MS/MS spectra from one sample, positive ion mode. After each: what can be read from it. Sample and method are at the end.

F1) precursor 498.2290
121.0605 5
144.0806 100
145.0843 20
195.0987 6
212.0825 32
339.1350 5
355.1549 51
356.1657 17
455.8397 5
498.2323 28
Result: Not annotated. Retention time: 5.8 min.

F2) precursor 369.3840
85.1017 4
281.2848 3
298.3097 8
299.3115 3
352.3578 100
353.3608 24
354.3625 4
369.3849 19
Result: C23H49N2O+; most likely C23H48N2O as [M+H]+. No structure assigned. Likely class: Fatty Acyls. Retention time: 7.4 min.

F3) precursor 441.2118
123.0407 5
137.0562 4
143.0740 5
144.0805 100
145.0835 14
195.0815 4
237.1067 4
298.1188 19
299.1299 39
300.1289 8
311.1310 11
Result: Not annotated. Retention time: 6.8 min.

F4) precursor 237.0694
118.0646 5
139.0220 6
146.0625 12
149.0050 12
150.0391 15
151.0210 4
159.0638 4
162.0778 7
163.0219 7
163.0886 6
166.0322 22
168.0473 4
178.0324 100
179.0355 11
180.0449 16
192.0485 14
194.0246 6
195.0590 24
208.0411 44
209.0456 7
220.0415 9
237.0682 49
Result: C11H13N2O2S+; most likely C11H12N2O2S as [M+H]+. No structure assigned. Retention time: 2.1 min.

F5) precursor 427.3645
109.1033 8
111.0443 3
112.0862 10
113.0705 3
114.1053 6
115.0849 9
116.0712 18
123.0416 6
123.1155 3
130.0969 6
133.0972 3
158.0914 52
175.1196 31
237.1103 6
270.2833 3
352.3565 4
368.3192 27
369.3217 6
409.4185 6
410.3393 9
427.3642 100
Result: C23H47N4O3+; most likely C23H46N4O3 as [M+H]+. No structure assigned. Likely class: Carboxylic acids and derivatives. Retention time: 6.8 min.
Chance of each structure for C23H46N4O3 [M+H]+: CCCCCCCCCCCCCCCCC(=O)NC(CCCNC(=N)N)C(=O)O (in silico): 0.12; other: 0.88

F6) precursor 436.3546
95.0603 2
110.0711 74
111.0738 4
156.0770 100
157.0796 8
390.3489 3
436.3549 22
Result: [M+H]+, C25H45N3O3, CCCCCCCCCCCCCCCCCCC(=O)NC(Cc1ncc[nH]1)C(=O)O, His-C19:0 [level 2] The spectrum does not place double bonds or branches. Retention time: 7.2 min.

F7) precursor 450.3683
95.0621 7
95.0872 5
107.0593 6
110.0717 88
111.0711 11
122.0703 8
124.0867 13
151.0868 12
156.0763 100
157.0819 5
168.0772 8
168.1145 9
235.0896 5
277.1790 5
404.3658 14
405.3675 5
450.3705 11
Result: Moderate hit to His-C20:0, CCCCCCCCCCCCCCCCCCCC(=O)NC(Cc1ncc[nH]1)C(=O)O; C26H47N3O3 as [M+H]+. The formula is firmer than the structure. Chain isomers are possible. Retention time: 7.5 min.

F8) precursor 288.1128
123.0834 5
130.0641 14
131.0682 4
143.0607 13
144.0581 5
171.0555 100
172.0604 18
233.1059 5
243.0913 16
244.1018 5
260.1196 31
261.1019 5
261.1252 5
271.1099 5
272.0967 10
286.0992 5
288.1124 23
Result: C18H14N3O+; most likely C18H13N3O as [M+H]+. No structure assigned. Retention time: 5.5 min.
Chance of each structure for C18H13N3O [M+H]+: O=C1Nc2c([nH]c3ccccc23)C1c1c[nH]c2ccccc12 (in silico): 0.15; other: 0.85

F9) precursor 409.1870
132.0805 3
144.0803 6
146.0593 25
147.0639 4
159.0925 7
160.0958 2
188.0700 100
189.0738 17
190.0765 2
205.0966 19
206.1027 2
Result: The ion is C22H25N4O4+. Likely class: Indoles and derivatives. Retention time: 1.8 min.
Chance of each structure for C11H12N2O2 [2M+H]+: Tryptophan, NC(Cc1c[nH]c2ccccc12)C(=O)O: 0.30; other: 0.70

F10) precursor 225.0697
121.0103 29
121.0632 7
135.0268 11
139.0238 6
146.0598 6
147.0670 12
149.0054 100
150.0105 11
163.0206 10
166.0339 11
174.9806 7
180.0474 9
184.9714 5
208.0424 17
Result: Ion formula probably C10H13N2O2S+. This ion alone may not settle the call. Retention time: 1.1 min.

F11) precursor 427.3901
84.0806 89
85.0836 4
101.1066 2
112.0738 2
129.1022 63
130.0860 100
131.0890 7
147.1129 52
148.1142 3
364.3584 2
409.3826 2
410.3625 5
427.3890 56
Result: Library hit: CCCCCCCCCCCCCCCCCCC(=O)NC(CCCCN)C(=O)O; C25H50N2O3; [M+H]+. Chain, branch and double-bond positions are not determined. Retention time: 7.2 min.

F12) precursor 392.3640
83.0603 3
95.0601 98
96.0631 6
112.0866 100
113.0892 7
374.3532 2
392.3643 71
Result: C24H46N3O+; most likely C24H45N3O as [M+H]+. No structure assigned. Retention time: 7.4 min.

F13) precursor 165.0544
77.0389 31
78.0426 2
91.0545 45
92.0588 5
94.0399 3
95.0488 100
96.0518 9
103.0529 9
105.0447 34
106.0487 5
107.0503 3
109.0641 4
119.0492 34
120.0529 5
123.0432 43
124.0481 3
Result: The ion is C9H9O3+. Retention time: 0.6 min.

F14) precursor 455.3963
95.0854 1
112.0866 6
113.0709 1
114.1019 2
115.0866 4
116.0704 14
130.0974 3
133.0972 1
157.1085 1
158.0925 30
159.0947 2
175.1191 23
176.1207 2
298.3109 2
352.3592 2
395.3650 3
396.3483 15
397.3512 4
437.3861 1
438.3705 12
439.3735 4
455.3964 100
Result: The ion is C25H51N4O3+. Likely class: Carboxylic acids and derivatives. Retention time: 7.2 min.

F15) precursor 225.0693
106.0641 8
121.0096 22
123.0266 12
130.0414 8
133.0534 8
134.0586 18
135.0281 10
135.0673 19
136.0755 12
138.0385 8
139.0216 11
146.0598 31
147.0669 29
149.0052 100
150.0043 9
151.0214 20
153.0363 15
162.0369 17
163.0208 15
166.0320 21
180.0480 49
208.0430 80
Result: C10H13N2O2S+; most likely C10H12N2O2S as [M+H]+. No structure assigned. Retention time: 1.6 min.
Chance of each structure for C10H12N2O2S [M+H]+: NCCc1cc(O)c2c(c1)SCC(=O)N2 (in silico): 0.06; NCCc1cc(O)c2c(c1)SC(=O)CN2 (in silico): 0.04; NCCc1ccc(O)c2c1SC(C=O)N2: 0.03; NCCc1ccc(O)c2c1SCC(=O)N2 (in silico): 0.03; other: 0.84

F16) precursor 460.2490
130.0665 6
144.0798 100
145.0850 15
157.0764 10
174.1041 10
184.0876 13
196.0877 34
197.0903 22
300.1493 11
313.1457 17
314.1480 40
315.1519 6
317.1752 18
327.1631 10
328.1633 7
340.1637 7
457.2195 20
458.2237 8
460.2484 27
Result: Unknown. Retention time: 5.6 min.

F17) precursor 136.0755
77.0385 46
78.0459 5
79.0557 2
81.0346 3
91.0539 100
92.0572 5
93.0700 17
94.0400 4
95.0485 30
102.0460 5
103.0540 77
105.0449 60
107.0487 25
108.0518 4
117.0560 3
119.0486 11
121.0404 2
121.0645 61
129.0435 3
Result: The ion is C8H10NO+. Possibly formed in the source. Retention time: 0.6 min.

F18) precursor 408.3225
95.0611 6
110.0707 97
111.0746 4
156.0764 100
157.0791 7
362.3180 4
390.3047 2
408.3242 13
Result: C23H42N3O3+; most likely C23H41N3O3 as [M+H]+. No structure assigned. Retention time: 6.7 min.
Chance of each structure for C23H41N3O3 [M+H]+: CCCCCCCCCCCCCCCCC(=O)NC(Cc1ncc[nH]1)C(=O)O: 0.25; 2-(heptadecanoylamino)-3-(1H-imidazol-5-yl)propanoic acid, CCCCCCCCCCCCCCCCC(=O)NC(Cc1cnc[nH]1)C(=O)O (in silico): 0.13; other: 0.62

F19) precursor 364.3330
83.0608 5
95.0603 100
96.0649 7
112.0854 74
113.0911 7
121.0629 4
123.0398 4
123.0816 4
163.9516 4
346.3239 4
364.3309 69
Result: Neutral formula C22H41N3O ([M+H]+); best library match histamine-C17:0, SMILES CCCCCCCCCCCCCCCCC(=O)NCCc1ncc[nH]1. Chain isomers are possible. Retention time: 6.9 min.

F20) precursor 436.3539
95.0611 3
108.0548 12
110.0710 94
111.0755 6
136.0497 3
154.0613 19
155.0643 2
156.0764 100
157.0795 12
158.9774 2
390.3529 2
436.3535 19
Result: [M+H]+, C25H45N3O3, C(CCCCCCCCCCCCC)CCCCC(=O)NC(Cc1ncc[nH]1)C(=O)O, His-C19:0 [level 2] The spectrum does not place double bonds or branches. Retention time: 7.6 min.

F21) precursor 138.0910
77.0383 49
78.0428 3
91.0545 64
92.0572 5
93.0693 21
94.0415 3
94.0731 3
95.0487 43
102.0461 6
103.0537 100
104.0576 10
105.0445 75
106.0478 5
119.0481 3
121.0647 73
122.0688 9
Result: The ion is C8H12NO+. Likely class: Benzene and substituted derivatives. Retention time: 0.7 min.

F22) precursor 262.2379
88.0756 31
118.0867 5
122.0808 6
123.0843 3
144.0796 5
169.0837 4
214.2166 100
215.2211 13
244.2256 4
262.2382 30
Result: The ion is C14H32NO3+. Retention time: 5.0 min.

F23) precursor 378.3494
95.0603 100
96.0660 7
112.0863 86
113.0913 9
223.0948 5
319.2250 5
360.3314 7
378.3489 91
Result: C23H44N3O+; most likely C23H43N3O as [M+H]+. No structure assigned. Likely class: Fatty Acyls. Retention time: 7.1 min.
Chance of each structure for C23H43N3O [M+H]+: histamine-C18:0, CCCCCCCCCCCCCCCCCC(=O)NCCc1ncc[nH]1: 0.27; other: 0.73

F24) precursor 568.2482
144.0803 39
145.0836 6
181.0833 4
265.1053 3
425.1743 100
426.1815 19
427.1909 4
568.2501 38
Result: Unknown. Retention time: 5.9 min.

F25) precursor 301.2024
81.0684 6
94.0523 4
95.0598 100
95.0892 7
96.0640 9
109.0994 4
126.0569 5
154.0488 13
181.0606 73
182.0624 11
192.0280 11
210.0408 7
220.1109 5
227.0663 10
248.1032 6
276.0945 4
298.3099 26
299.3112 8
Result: No confident match or formula. Retention time: 6.9 min.

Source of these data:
Mass spectrometer: maXis
Sample metadata: run type: standard; material: synthetic N-acyl amide mixture from C19:0 fatty acid; method: LC-MS/MS positive mode, maXis Q-ToF
Title: Synthetic mixtures of acyl amides
Repository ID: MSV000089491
